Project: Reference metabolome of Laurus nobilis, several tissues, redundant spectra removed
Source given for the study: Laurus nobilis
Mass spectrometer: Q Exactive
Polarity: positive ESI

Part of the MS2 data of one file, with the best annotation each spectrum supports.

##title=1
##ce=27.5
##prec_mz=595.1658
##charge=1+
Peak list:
mass=85.0291;height=100.0 (C4H5O2+)
mass=287.0552;height=86.5 (C15H11O6+)
mass=301.0706;height=37.2 (C16H13O6+)
mass=69.0343;height=30.2 (C4H5O+)
mass=127.0392;height=29.0 (C6H7O3+)
mass=145.0496;height=28.5 (C6H9O4+)
mass=97.0289;height=27.8 (C5H5O2+)
mass=71.0500;height=11.2 (C4H7O+)
mass=109.0290;height=10.9 (C6H5O2+)
mass=61.0294;height=10.8 (C2H5O2+)
Assignment: Composition C27H31O15+; not identified further.

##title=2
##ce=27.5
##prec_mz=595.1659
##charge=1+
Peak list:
mass=457.1137;height=100.0 (C23H21O10+ loss of C4H10O5)
mass=325.0709;height=89.8 (C18H13O6+)
mass=295.0607;height=76.0 (C17H11O5+)
mass=337.0706;height=57.8 (C19H13O6+)
mass=409.0925;height=53.2
mass=379.0814;height=52.6
mass=307.0605;height=46.2 (C18H11O5+)
mass=427.1028;height=39.4 (C22H19O9+ loss of C5H12O6)
mass=121.0287;height=32.3 (C7H5O2+)
mass=391.0818;height=31.5
Assignment: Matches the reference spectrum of Vicenin 2. Formula C27H30O15, ion [M+H]+, structure OC1C(O)C(CO)OC(c2c(O)c(C3OC(CO)C(O)C(O)C3O)c3oc(-c4ccc(O)cc4)cc(=O)c3c2O)C1O. The spectrum does not separate it from 5,7-dihydroxy-3-(4-hydroxyphenyl)-6,8-bis[3,4,5-trihydroxy-6-(hydroxymethyl)oxan-2-yl]chromen-4-one (O=c1c(-c2ccc(O)cc2)coc2c(C3OC(CO)C(O)C(O)C3O)c(O)c(C3OC(CO)C(O)C(O)C3O)c(O)c12). (Phenylpropanoids and polyketides / Flavonoids)

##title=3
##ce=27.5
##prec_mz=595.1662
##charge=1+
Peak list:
mass=299.0551;height=100.0 (C16H11O6+)
mass=329.0658;height=97.7 (C17H13O7+)
mass=449.1085;height=54.0 (C21H21O11+ loss of C6H10O4)
mass=353.0654;height=45.9 (C19H13O7+)
mass=431.0977;height=45.2 (C21H19O10+ loss of C6H12O5)
mass=283.0605;height=41.6 (C16H11O5+)
mass=85.0291;height=40.1 (C4H5O2+)
mass=71.0500;height=35.3 (C4H7O+)
mass=313.0711;height=30.5 (C17H13O6+)
mass=383.0757;height=30.1
Assignment: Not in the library, but it fragments like isovitexin 2''-O-rhamnoside (CC1OC(OC2C(c3c(O)cc4oc(-c5ccc(O)cc5)cc(=O)c4c3O)OC(CO)C(O)C2O)C(O)C(O)C1O) offset by +15.9949 = +O. Formula C27H30O15, [M+H]+. Probably an extra oxygen (hydroxylated or oxidized form); the site is not known. The link is tentative.

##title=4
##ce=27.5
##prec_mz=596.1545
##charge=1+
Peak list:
mass=329.0804;height=100.0 (C13H17N2O6S+)
mass=130.0501;height=82.5 (C5H8NO3+)
mass=139.0391;height=70.7 (C7H7O3+)
mass=458.1231;height=58.0 (C18H24N3O9S+ loss of C7H6O3)
mass=183.0113;height=47.6 (C8H7O3S+)
mass=84.0451;height=31.4 (C4H6NO+)
mass=155.0161;height=27.1 (C7H7O2S+)
mass=179.0163;height=23.2 (C9H7O2S+)
mass=163.0392;height=23.1 (C9H7O3+)
mass=112.0398;height=22.5 (C5H6NO2+)
Assignment: Ion C25H30N3O12S+, likely [M+H]+ of C25H29N3O12S; structure open. Likely class: Carboxylic acids and derivatives.
Candidates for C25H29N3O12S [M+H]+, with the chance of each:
- NC(CCC(=O)NC(CSc1cc(C2Oc3cc(O)cc(O)c3CC2O)cc(O)c1O)C(=O)NCC(=O)O)C(=O)O (in silico): 6%
- NC(CCC(=O)NC(CSc1c(C2Oc3cc(O)cc(O)c3CC2O)ccc(O)c1O)C(=O)NCC(=O)O)C(=O)O (in silico): 5%
- not listed: 89%

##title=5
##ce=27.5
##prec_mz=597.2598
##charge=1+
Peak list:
mass=597.2598;height=100.0 (precursor)
mass=178.0864;height=44.8 (C10H12NO2+)
mass=206.0814;height=22.3 (C11H12NO3+)
mass=143.0493;height=21.5 (C10H7O+)
mass=175.0756;height=16.7 (C11H11O2+)
mass=163.0630;height=14.7 (C9H9NO2+•)
mass=115.0548;height=7.7 (C9H7+)
mass=252.1151;height=7.1 (C17H16O2+•)
mass=151.0756;height=6.9 (C9H11O2+)
mass=267.1021;height=5.7 (C17H15O3+)
Assignment: Ion C35H37N2O7+, likely [M+H]+ of C35H36N2O7; structure open. Likely class: Isoquinolines and derivatives.

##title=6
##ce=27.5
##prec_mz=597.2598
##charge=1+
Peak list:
mass=597.2596;height=100.0 (precursor)
mass=178.0865;height=60.5 (C10H12NO2+)
mass=143.0493;height=25.0 (C10H7O+)
mass=175.0756;height=17.3 (C11H11O2+)
mass=163.0631;height=14.4 (C9H9NO2+•)
mass=206.0815;height=9.0 (C11H12NO3+)
mass=115.0546;height=8.3 (C9H7+)
mass=151.0756;height=6.1 (C9H11O2+)
mass=91.0548;height=5.2 (C7H7+)
mass=137.0598;height=5.2 (C8H9O2+)
Assignment: Ion C35H37N2O7+, likely [M+H]+ of C35H36N2O7; structure open. Likely class: Isoquinolines and derivatives.

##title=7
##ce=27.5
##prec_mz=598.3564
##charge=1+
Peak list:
mass=86.0971;height=100.0 (C5H12N+)
mass=211.1807;height=22.0 (C12H23N2O+)
mass=580.3458;height=21.2 (C27H46N7O7+ loss of H2O)
mass=143.1181;height=20.4 (C7H15N2O+)
mass=467.2618;height=13.3 (C21H35N6O6+ loss of C6H13NO2)
mass=570.3617;height=13.1 (C26H48N7O7+ loss of CO)
mass=98.0970;height=10.9 (C6H12N+)
mass=485.2726;height=8.9 (C21H37N6O7+ loss of C6H11NO)
mass=171.1130;height=8.8 (C8H15N2O2+)
mass=239.1757;height=8.8 (C13H23N2O2+)
Assignment: Ion C27H48N7O8+, likely [M+H]+ of C27H47N7O8; structure open. Likely class: Carboxylic acids and derivatives.

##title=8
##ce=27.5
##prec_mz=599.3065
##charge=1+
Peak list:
mass=207.0655;height=100.0 (C11H11O4+)
mass=175.0392;height=45.4 (C10H7O3+)
mass=119.0496;height=31.2 (C8H7O+)
mass=147.0443;height=24.4 (C9H7O2+)
mass=91.0549;height=18.6 (C7H7+)
mass=369.1180;height=6.6 (C17H21O9+)
mass=177.1638;height=5.6 (C13H21+)
mass=179.0706;height=3.3
mass=225.0752;height=3.1
mass=95.0862;height=3.0
Assignment: Ion C30H47O12+, likely [M+H]+ of C30H46O12; structure open.
Candidates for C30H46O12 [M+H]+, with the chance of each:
- COc1cc(C=CC(=O)OCC2OC(OC3CC(C)C(O)(CCC(C)O)C(C)(C)C3)C(O)C(O)C2O)cc(OC)c1O (in silico): 12%
- not listed: 88%

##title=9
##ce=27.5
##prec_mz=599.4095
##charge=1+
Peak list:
mass=221.1538;height=100.0 (C14H21O2+)
mass=599.4099;height=58.5 (precursor)
mass=165.0913;height=52.2 (C10H13O2+)
mass=119.0859;height=27.2 (C9H11+)
mass=105.0704;height=23.2 (C8H9+)
mass=147.0806;height=22.0 (C10H11O+)
mass=93.0705;height=21.0 (C7H9+)
mass=157.1014;height=18.5 (C12H13+)
mass=203.1434;height=18.2 (C14H19O+)
mass=247.1696;height=16.7 (C16H23O2+)
Assignment: Composition C40H55O4+; not identified further. Likely class: Prenol lipids.

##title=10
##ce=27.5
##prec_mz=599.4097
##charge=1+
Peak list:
mass=599.4097;height=100.0 (precursor)
mass=507.3474;height=76.4 (C33H47O4+ loss of C7H8)
mass=105.0704;height=47.6 (C8H9+)
mass=119.0859;height=43.1 (C9H11+)
mass=221.1543;height=38.8 (C14H21O2+)
mass=107.0860;height=37.7 (C8H11+)
mass=93.0705;height=35.1 (C7H9+)
mass=91.0549;height=33.4 (C7H7+)
mass=121.1015;height=33.1 (C9H13+)
mass=157.1014;height=31.2 (C12H13+)
Assignment: Composition C40H55O4+; not identified further. Likely class: Prenol lipids.

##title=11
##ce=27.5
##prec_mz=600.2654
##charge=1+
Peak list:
mass=249.1124;height=100.0 (C14H17O4+)
mass=159.0807;height=10.5 (C11H11O+)
mass=187.0757;height=9.9 (C12H11O2+)
mass=131.0856;height=5.6 (C10H11+)
mass=129.0701;height=5.3 (C10H9+)
mass=204.0784;height=4.8
mass=189.0910;height=4.1 (C12H13O2+)
mass=233.1171;height=3.3
mass=267.1230;height=3.2
mass=231.1017;height=3.1
Assignment: Ion C28H42NO13+, likely [M+NH4]+ of C28H38O13; structure open.
Candidates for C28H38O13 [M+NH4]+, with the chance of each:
- Lyoniresinol 9'-glucoside, COc1cc(C2c3c(cc(OC)c(O)c3OC)CC(CO)C2COC2OC(CO)C(O)C(O)C2O)cc(OC)c1O: 26%
- Lyoniresinol 9-glucoside, COc1cc(C2c3c(cc(OC)c(O)c3OC)CC(COC3OC(CO)C(O)C(O)C3O)C2CO)cc(OC)c1O: 7%
- not listed: 67%

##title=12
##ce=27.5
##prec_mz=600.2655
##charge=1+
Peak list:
mass=249.1124;height=100.0 (C14H17O4+)
mass=159.0807;height=9.1 (C11H11O+)
mass=187.0757;height=8.2 (C12H11O2+)
mass=131.0858;height=5.6 (C10H11+)
mass=204.0782;height=4.7
mass=129.0702;height=4.6 (C10H9+)
mass=189.0914;height=3.8
mass=157.0659;height=3.3
mass=267.1221;height=3.3
mass=161.0961;height=3.1
Assignment: Ion C28H42NO13+, likely [M+NH4]+ of C28H38O13; structure open. Likely class: Lignan glycosides.
Candidates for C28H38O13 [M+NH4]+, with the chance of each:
- Lyoniresinol 9'-glucoside, COc1cc(C2c3c(cc(OC)c(O)c3OC)CC(CO)C2COC2OC(CO)C(O)C(O)C2O)cc(OC)c1O: 26%
- Lyoniresinol 9-glucoside, COc1cc(C2c3c(cc(OC)c(O)c3OC)CC(COC3OC(CO)C(O)C(O)C3O)C2CO)cc(OC)c1O: 7%
- not listed: 67%

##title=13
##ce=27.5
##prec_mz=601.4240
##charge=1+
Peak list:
mass=221.1537;height=100.0 (C14H21O2+)
mass=105.0703;height=50.9 (C8H9+)
mass=93.0705;height=46.0 (C7H9+)
mass=119.0859;height=44.4 (C9H11+)
mass=145.1013;height=43.3 (C11H13+)
mass=165.0912;height=42.3 (C10H13O2+)
mass=601.4233;height=41.0 (precursor)
mass=91.0549;height=35.7 (C7H7+)
mass=95.0860;height=27.6 (C7H11+)
mass=107.0861;height=27.1 (C8H11+)
Assignment: Composition C40H57O4+; not identified further.

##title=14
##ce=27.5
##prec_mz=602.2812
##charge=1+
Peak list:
mass=167.0705;height=100.0 (C9H11O3+)
mass=211.0966;height=16.5 (C11H15O4+)
mass=193.0862;height=4.6 (C11H13O3+)
mass=123.0442;height=3.2
Assignment: Ion C28H44NO13+, likely [M+NH4]+ of C28H40O13; structure open.
Candidates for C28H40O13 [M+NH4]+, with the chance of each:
- COc1cc(CCCO)cc(OC)c1OC(CO)Cc1cc(OC)c(OC2OC(CO)C(O)C(O)C2O)c(OC)c1: 14%
- COc1cc(CC(COC2OC(CO)C(O)C(O)C2O)Oc2c(OC)cc(CCCO)cc2OC)cc(OC)c1O (in silico): 5%
- COc1cc(CC(CO)C(COC2OC(CO)C(O)C(O)C2O)Cc2cc(OC)c(O)c(OC)c2)cc(OC)c1O: 3%
- not listed: 78%

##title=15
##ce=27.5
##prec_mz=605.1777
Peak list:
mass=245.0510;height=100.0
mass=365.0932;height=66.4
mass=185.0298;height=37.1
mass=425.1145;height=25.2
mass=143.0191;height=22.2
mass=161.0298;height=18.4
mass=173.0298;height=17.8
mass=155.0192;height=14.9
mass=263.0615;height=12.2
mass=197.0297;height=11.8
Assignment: Unassigned.

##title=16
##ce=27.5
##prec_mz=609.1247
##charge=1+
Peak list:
mass=139.0391;height=100.0 (C7H7O3+)
mass=163.0392;height=13.2 (C9H7O3+)
mass=151.0391;height=7.2 (C8H7O3+)
mass=111.0445;height=5.7 (C6H7O2+)
mass=573.1017;height=4.3
mass=123.0444;height=4.0 (C7H7O2+)
mass=189.0548;height=3.8
mass=423.0710;height=3.5
mass=217.0500;height=3.3
mass=257.0450;height=2.9
Assignment: Ion C30H25O14+, likely [M+H]+ of C30H24O14; structure open.
Candidates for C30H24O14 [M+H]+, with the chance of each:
- Oc1cc(O)c2c(c1)OC1(c3cc(O)c(O)c(O)c3)Oc3cc4c(c(O)c3C2C1O)CC(O)C(c1cc(O)c(O)c(O)c1)O4: 7%
- O=C1C(O)=C2c3c(C4Oc5cc(O)cc(O)c5CC4O)cc(O)c(O)c3OC23CC1(O)OC1Cc2c(O)cc(O)cc2OC13: 7%
- Oc1cc(O)c2c(c1)OC1(c3cc(O)c(O)c(O)c3)Oc3cc(O)c4c(c3C2C1O)OC(c1cc(O)c(O)c(O)c1)C(O)C4: 3%
- not listed: 83%

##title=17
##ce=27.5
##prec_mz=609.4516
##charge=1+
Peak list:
mass=609.4515;height=100.0 (precursor)
mass=67.0551;height=27.7 (C5H7+)
mass=81.0706;height=26.1 (C6H9+)
mass=95.0862;height=22.5 (C7H11+)
mass=169.1014;height=19.1 (C13H13+)
mass=93.0705;height=18.6 (C7H9+)
mass=79.0550;height=18.0 (C6H7+)
mass=119.0860;height=17.3 (C9H11+)
mass=91.0548;height=17.2 (C7H7+)
mass=183.1171;height=17.0 (C14H15+)
Assignment: Composition C39H61O5+; not identified further.

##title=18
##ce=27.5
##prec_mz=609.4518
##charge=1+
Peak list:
mass=609.4514;height=100.0 (precursor)
mass=67.0551;height=21.7 (C5H7+)
mass=81.0706;height=21.5 (C6H9+)
mass=95.0861;height=19.3 (C7H11+)
mass=93.0705;height=16.6 (C7H9+)
mass=169.1013;height=15.9 (C13H13+)
mass=79.0550;height=14.8 (C6H7+)
mass=91.0548;height=14.8 (C7H7+)
mass=119.0859;height=14.5 (C9H11+)
mass=157.1014;height=14.4 (C12H13+)
Assignment: Composition C39H61O5+; not identified further.

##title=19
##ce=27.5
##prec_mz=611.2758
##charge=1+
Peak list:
mass=611.2756;height=100.0 (precursor)
mass=178.0865;height=55.8 (C10H12NO2+)
mass=143.0493;height=22.6 (C10H7O+)
mass=175.0757;height=15.1 (C11H11O2+)
mass=151.0756;height=9.3 (C9H11O2+)
mass=267.1018;height=9.3 (C17H15O3+)
mass=115.0546;height=8.1 (C9H7+)
mass=163.0631;height=7.2 (C9H9NO2+•)
mass=91.0549;height=6.5 (C7H7+)
mass=137.0598;height=6.4 (C8H9O2+)
Assignment: Ion C36H39N2O7+, likely [M+H]+ of C36H38N2O7; structure open.
Candidates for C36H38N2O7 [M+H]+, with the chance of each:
- COc1cc2c(cc1O)C(Cc1ccc(Oc3cc(CC4c5cc(O)c(OC)cc5CCN4C(C)=O)ccc3O)cc1)NCC2 (in silico): 13%
- COc1cc2c(cc1O)C(Cc1ccc(O)c(Oc3ccc(CC4c5cc(O)c(OC)cc5CCN4C(C)=O)cc3)c1)NCC2 (in silico): 5%
- not listed: 82%

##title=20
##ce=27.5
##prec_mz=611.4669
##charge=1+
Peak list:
mass=611.4672;height=100.0 (precursor)
mass=81.0706;height=50.5 (C6H9+)
mass=67.0551;height=48.7 (C5H7+)
mass=93.0705;height=40.5 (C7H9+)
mass=95.0861;height=37.7 (C7H11+)
mass=79.0550;height=36.2 (C6H7+)
mass=91.0548;height=36.1 (C7H7+)
mass=105.0704;height=33.6 (C8H9+)
mass=119.0859;height=30.9 (C9H11+)
mass=131.0858;height=24.1 (C10H11+)
Assignment: Composition C39H63O5+; not identified further.

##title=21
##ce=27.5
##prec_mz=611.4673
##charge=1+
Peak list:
mass=611.4669;height=100.0 (precursor)
mass=67.0551;height=29.1 (C5H7+)
mass=81.0706;height=28.3 (C6H9+)
mass=95.0861;height=22.9 (C7H11+)
mass=131.0857;height=19.8 (C10H11+)
mass=145.1012;height=18.9 (C11H13+)
mass=93.0704;height=18.7 (C7H9+)
mass=105.0703;height=17.8 (C8H9+)
mass=79.0549;height=17.0 (C6H7+)
mass=91.0547;height=17.0 (C7H7+)
Assignment: Composition C39H63O5+; not identified further.

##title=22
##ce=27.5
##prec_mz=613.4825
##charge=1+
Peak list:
mass=613.4830;height=100.0 (precursor)
mass=81.0707;height=41.4 (C6H9+)
mass=67.0551;height=37.6 (C5H7+)
mass=95.0862;height=32.1 (C7H11+)
mass=93.0706;height=24.8 (C7H9+)
mass=79.0549;height=23.7 (C6H7+)
mass=91.0547;height=21.8 (C7H7+)
mass=69.0708;height=20.6 (C5H9+)
mass=119.0858;height=20.6 (C9H11+)
mass=105.0704;height=19.9 (C8H9+)
Assignment: Ion C39H65O5+, likely [M+H]+ of C39H64O5; structure open. Likely class: Glycerolipids.

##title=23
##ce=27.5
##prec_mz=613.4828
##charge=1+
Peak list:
mass=613.4827;height=100.0 (precursor)
mass=81.0706;height=64.4 (C6H9+)
mass=67.0551;height=57.3 (C5H7+)
mass=95.0861;height=50.5 (C7H11+)
mass=93.0705;height=41.6 (C7H9+)
mass=79.0550;height=32.8 (C6H7+)
mass=105.0703;height=28.4 (C8H9+)
mass=91.0549;height=27.7 (C7H7+)
mass=109.1016;height=26.2 (C8H13+)
mass=119.0858;height=26.0 (C9H11+)
Assignment: Ion C39H65O5+, likely [M+H]+ of C39H64O5; structure open.

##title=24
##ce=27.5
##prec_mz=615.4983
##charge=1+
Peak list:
mass=615.4982;height=100.0 (precursor)
mass=81.0706;height=51.8 (C6H9+)
mass=67.0551;height=46.8 (C5H7+)
mass=95.0861;height=45.9 (C7H11+)
mass=93.0704;height=38.2 (C7H9+)
mass=79.0549;height=25.0 (C6H7+)
mass=107.0860;height=24.2 (C8H11+)
mass=119.0858;height=22.4 (C9H11+)
mass=91.0548;height=21.1 (C7H7+)
mass=105.0703;height=20.9 (C8H9+)
Assignment: Ion C39H67O5+, likely [M+H]+ of C39H66O5; structure open. Likely class: Glycerolipids.

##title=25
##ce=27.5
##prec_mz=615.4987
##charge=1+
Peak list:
mass=615.4991;height=100.0 (precursor)
mass=81.0707;height=58.9 (C6H9+)
mass=67.0552;height=57.1 (C5H7+)
mass=95.0862;height=48.8 (C7H11+)
mass=93.0706;height=39.6 (C7H9+)
mass=79.0551;height=30.3 (C6H7+)
mass=119.0860;height=26.6 (C9H11+)
mass=69.0707;height=24.6 (C5H9+)
mass=107.0860;height=24.3 (C8H11+)
mass=91.0549;height=23.4 (C7H7+)
Assignment: Ion C39H67O5+, likely [M+H]+ of C39H66O5; structure open. Likely class: Glycerolipids.

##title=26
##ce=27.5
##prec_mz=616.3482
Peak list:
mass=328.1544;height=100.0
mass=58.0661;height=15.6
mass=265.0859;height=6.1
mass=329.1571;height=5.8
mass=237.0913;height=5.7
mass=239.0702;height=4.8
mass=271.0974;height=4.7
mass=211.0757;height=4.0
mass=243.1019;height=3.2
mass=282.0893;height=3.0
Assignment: Unknown.

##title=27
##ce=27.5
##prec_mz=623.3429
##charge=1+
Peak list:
mass=443.2796;height=100.0 (C27H39O5+ loss of C6H12O6)
mass=461.2903;height=59.3 (C27H41O6+ loss of C6H10O5)
mass=351.2326;height=45.8 (C24H31O2+)
mass=91.0549;height=43.5 (C7H7+)
mass=131.0858;height=40.0 (C10H11+)
mass=129.0701;height=37.2 (C10H9+)
mass=81.0706;height=36.9 (C6H9+)
mass=369.2428;height=35.6 (C24H33O3+)
mass=79.0550;height=34.5 (C6H7+)
mass=67.0551;height=33.9 (C5H7+)
Assignment: Composition C33H51O11+; not identified further.

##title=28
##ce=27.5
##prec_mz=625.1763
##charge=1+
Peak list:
mass=317.0658;height=100.0 (C16H13O7+)
mass=85.0291;height=17.1 (C4H5O2+)
mass=302.0423;height=12.1 (C15H10O7+•)
mass=71.0500;height=11.7 (C4H7O+)
mass=153.0183;height=7.2 (C7H5O4+)
mass=285.0399;height=5.1 (C15H9O6+)
mass=274.0476;height=4.0
mass=129.0549;height=2.9
mass=229.0497;height=2.9
mass=257.0447;height=2.7
Assignment: Composition C28H33O16+; not identified further. Likely class: Flavonoids.

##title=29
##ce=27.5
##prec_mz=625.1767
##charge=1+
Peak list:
mass=355.0814;height=100.0 (C19H15O7+)
mass=487.1239;height=94.7 (C24H23O11+ loss of C4H10O5)
mass=325.0706;height=75.5 (C18H13O6+)
mass=367.0812;height=64.9 (C20H15O7+)
mass=409.0918;height=62.1
mass=439.1029;height=48.9
mass=337.0708;height=48.7 (C19H13O6+)
mass=457.1136;height=42.0 (C23H21O10+ loss of C5H12O6)
mass=469.1135;height=37.1
mass=379.0811;height=31.4
Assignment: Composition C28H33O16+; not identified further.

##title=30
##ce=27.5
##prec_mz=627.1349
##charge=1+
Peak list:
mass=139.0391;height=100.0 (C7H7O3+)
mass=163.0392;height=5.5 (C9H7O3+)
mass=111.0445;height=4.1 (C6H7O2+)
mass=151.0390;height=3.0
mass=573.1025;height=2.1
Assignment: Composition C30H27O15+; not identified further.

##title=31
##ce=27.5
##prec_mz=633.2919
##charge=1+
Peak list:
mass=279.1129;height=100.0 (C17H15N2O2+)
mass=601.2660;height=84.4 (C33H37N4O7+ loss of CH4O)
mass=339.1340;height=79.0 (C19H19N2O4+)
mass=297.1236;height=45.2 (C17H17N2O3+)
mass=460.1871;height=36.0 (C26H26N3O5+ loss of C8H15NO3)
mass=478.1975;height=28.0 (C26H28N3O6+ loss of C8H13NO2)
mass=337.1183;height=27.0 (C19H17N2O4+)
mass=176.0708;height=18.5 (C10H10NO2+)
mass=309.1236;height=14.4 (C18H17N2O3+)
mass=371.1605;height=14.2 (C20H23N2O5+)
Assignment: Ion C34H41N4O8+, likely [M+H]+ of C34H40N4O8; structure open.
Candidates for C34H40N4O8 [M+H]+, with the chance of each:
- C=CC1=C(C)C(Cc2[nH]c(C3c4[nH]c(CC5NC(=O)C(C)=C5CCO)c(C)c4C(=O)C3C(=O)OC)c(CCC(=O)O)c2C)NC1=O: 45%
- COC(=O)C1C(=O)c2c([nH]c(Cc3[nH]c(C=O)c(C)c3CCO)c2C)C1c1[nH]c(CC2NC(=O)C(C)=C2C)c(C)c1CCC(=O)O (in silico): 3%
- not listed: 52%

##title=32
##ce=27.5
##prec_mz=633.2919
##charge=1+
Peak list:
mass=279.1129;height=100.0 (C17H15N2O2+)
mass=601.2660;height=84.4 (C33H37N4O7+ loss of CH4O)
mass=339.1340;height=79.0 (C19H19N2O4+)
mass=297.1236;height=45.2 (C17H17N2O3+)
mass=460.1871;height=36.0 (C26H26N3O5+ loss of C8H15NO3)
mass=478.1975;height=28.0 (C26H28N3O6+ loss of C8H13NO2)
mass=337.1183;height=27.0 (C19H17N2O4+)
mass=176.0708;height=18.5 (C10H10NO2+)
mass=309.1236;height=14.4 (C18H17N2O3+)
mass=371.1605;height=14.2 (C20H23N2O5+)
Assignment: Ion C34H41N4O8+, likely [M+H]+ of C34H40N4O8; structure open.
Candidates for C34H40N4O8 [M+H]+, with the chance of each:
- C=CC1=C(C)C(Cc2[nH]c(C3c4[nH]c(CC5NC(=O)C(C)=C5CCO)c(C)c4C(=O)C3C(=O)OC)c(CCC(=O)O)c2C)NC1=O: 45%
- COC(=O)C1C(=O)c2c([nH]c(Cc3[nH]c(C=O)c(C)c3CCO)c2C)C1c1[nH]c(CC2NC(=O)C(C)=C2C)c(C)c1CCC(=O)O (in silico): 3%
- not listed: 52%

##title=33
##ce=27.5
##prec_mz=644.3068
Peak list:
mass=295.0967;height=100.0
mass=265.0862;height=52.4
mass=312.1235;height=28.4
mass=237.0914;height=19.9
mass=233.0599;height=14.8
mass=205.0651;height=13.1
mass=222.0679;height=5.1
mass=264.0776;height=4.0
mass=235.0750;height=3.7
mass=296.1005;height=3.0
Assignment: No annotation.

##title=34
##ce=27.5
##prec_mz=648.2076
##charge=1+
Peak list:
mass=648.2076;height=100.0 (precursor)
mass=123.0444;height=38.8 (C7H7O2+)
mass=309.0757;height=32.4 (C18H13O5+)
mass=179.0705;height=32.3 (C10H11O3+)
mass=478.1501;height=30.1 (C26H24NO8+ loss of C8H10O4)
mass=326.1023;height=28.8 (C18H16NO5+)
mass=163.0391;height=26.1 (C9H7O3+)
mass=135.0443;height=25.1 (C8H7O2+)
mass=358.1285;height=23.2 (C19H20NO6+)
mass=316.1180;height=21.3 (C17H18NO5+)
Assignment: Ion C34H34NO12+, likely [M+H]+ of C34H33NO12; structure open.

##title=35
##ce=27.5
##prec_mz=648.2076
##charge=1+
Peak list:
mass=648.2079;height=100.0 (precursor)
mass=123.0444;height=34.3 (C7H7O2+)
mass=179.0706;height=33.3 (C10H11O3+)
mass=309.0760;height=32.6 (C18H13O5+)
mass=478.1497;height=29.8 (C26H24NO8+ loss of C8H10O4)
mass=163.0391;height=29.4 (C9H7O3+)
mass=326.1024;height=28.6 (C18H16NO5+)
mass=135.0443;height=24.1 (C8H7O2+)
mass=316.1180;height=21.2 (C17H18NO5+)
mass=358.1282;height=18.9
Assignment: Ion C34H34NO12+, likely [M+H]+ of C34H33NO12; structure open.

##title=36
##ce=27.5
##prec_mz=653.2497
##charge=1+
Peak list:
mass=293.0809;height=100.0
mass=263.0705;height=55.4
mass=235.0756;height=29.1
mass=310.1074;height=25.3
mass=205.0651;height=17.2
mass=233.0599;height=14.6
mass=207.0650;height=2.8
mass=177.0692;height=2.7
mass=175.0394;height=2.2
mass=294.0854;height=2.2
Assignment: Formula C35H38F2N2O6S ([M+H]+), rings plus double bonds: 17. No structure assigned.

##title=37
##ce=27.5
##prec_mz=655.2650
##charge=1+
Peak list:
mass=321.0759;height=100.0 (C19H13O5+)
mass=518.1813;height=51.4 (C29H28NO8+ loss of C8H11NO)
mass=490.1862;height=50.5 (C28H28NO7+ loss of C9H11NO2)
mass=121.0651;height=43.7 (C8H9O+)
mass=260.0471;height=42.4
mass=231.0653;height=42.2 (C13H11O4+)
mass=353.1020;height=40.9 (C20H17O6+)
mass=235.0756;height=21.5 (C16H11O2+)
mass=394.1290;height=16.3 (C22H20NO6+)
mass=323.0913;height=15.0 (C19H15O5+)
Assignment: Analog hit: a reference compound | COc1cc(C2c3c(cc(OC)c(O)c3OC)C=C(C(=O)NCCc3ccc(O)cc3)C2C(=O)NCCc2ccc(O)cc2)cc(OC)c1O | [M+H]+ | delta -30.0106 | -CH2O. So [M+H]+ of C37H38N2O9. The link is tentative.

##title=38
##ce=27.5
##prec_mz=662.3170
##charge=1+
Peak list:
mass=165.0548;height=100.0 (C9H9O3+)
mass=175.1483;height=99.8 (C13H19+)
mass=317.1019;height=62.6 (C17H17O6+)
mass=123.0443;height=48.3 (C7H7O2+)
mass=133.1013;height=31.4 (C10H13+)
mass=331.1902;height=29.9 (C20H27O4+)
mass=313.1799;height=28.3 (C20H25O3+)
mass=119.0859;height=28.2 (C9H11+)
mass=191.0702;height=22.2 (C11H11O3+)
mass=147.0441;height=21.8 (C9H7O2+)
Assignment: Ion C34H48NO12+, likely [M+NH4]+ of C34H44O12; structure open.
